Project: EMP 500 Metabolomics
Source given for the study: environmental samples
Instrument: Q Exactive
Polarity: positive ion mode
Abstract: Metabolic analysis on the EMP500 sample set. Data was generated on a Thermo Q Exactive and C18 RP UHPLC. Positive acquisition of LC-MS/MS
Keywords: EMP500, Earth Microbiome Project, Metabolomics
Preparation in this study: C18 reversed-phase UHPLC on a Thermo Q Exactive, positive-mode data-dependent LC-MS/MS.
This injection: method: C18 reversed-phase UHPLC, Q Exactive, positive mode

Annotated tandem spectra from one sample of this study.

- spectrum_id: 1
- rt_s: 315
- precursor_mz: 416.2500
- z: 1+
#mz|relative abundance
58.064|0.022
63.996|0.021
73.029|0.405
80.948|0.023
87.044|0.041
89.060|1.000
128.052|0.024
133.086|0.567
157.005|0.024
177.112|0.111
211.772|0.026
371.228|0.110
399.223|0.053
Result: C17H38NO10+; most likely C17H34O10 as [M+NH4]+. No structure assigned.
Assigned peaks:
399.223 = C17H35O10+ (loss of NH3)
371.228 = C16H35O9+ (loss of CH3NO)
177.112 = C8H17O4+
133.086 = C6H13O3+
89.060 = C4H9O2+
87.044 = C4H7O2+
73.029 = C3H5O2+
Ranked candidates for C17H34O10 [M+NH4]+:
O=COCCOCCOCCOCCOCCOCCOCCOCCO (in silico) (0.21)
other (0.79)

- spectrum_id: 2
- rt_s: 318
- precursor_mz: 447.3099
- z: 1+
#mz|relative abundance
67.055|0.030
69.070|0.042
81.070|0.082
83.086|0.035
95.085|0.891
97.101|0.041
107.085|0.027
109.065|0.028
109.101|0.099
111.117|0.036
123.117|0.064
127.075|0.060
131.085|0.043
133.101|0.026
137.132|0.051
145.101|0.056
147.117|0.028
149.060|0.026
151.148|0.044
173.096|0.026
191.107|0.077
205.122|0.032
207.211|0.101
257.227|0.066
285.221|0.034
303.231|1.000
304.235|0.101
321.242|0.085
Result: Ion formula C27H43O5+; adduct and structure open.
Assigned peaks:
321.242 = C20H33O3+
303.231 = C20H31O2+
257.227 = C19H29+
207.211 = C15H27+
191.107 = C12H15O2+
151.148 = C11H19+
145.101 = C11H13+
137.132 = C10H17+
131.085 = C10H11+
127.075 = C7H11O2+
123.117 = C9H15+
109.101 = C8H13+
97.101 = C7H13+
95.085 = C7H11+
81.070 = C6H9+
69.070 = C5H9+
Ranked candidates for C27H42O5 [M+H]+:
CC(C)CCCC(C)C1CCC2C(=CC(=O)OC3(C)CCC(O)CC3=O)C(=O)CCC21C (0.19)
other (0.81)

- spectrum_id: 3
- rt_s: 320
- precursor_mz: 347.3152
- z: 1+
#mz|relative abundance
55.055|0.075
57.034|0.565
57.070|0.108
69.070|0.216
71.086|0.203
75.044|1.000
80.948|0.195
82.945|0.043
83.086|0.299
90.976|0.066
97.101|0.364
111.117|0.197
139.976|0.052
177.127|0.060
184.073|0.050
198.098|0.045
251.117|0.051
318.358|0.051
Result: C20H43O4+; most likely C20H42O4 as [M+H]+. No structure assigned.
Assigned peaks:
111.117 = C8H15+
97.101 = C7H13+
83.086 = C6H11+
75.044 = C3H7O2+
71.086 = C5H11+
69.070 = C5H9+
57.070 = C4H9+
57.034 = C3H5O+
55.055 = C4H7+
Ranked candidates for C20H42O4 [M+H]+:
3-(2-hydroxyheptadecoxy)propane-1,2-diol, CCCCCCCCCCCCCCCC(O)COCC(O)CO (0.05)
1-O-(2R-methoxy-hexadecyl)-glycerol, CCCCCCCCCCCCCCC(COCC(O)CO)OC (0.05)
other (0.90)

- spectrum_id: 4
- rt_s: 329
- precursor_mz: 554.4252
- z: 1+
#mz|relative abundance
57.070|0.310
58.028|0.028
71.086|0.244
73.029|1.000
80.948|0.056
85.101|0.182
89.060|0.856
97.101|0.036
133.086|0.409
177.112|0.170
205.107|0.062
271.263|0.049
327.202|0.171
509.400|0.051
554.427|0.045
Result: C28H60NO9+; most likely C28H56O9 as [M+NH4]+. No structure assigned.
Assigned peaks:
554.427 = C28H60NO9+ (precursor)
327.202 = C14H31O8+
271.263 = C17H35O2+
205.107 = C9H17O5+
177.112 = C8H17O4+
133.086 = C6H13O3+
89.060 = C4H9O2+
85.101 = C6H13+
73.029 = C3H5O2+
71.086 = C5H11+
57.070 = C4H9+
Ranked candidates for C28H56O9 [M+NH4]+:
CCCCCCCCCCCCCC(=O)OCCOCCOCCOCCOCCOCCOCCO (0.25)
other (0.75)

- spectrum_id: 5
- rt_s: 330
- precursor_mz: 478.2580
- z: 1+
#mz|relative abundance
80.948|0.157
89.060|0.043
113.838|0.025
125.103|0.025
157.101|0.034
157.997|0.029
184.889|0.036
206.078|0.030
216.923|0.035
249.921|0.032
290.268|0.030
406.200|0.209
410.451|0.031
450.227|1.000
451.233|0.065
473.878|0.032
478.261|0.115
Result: No annotation.
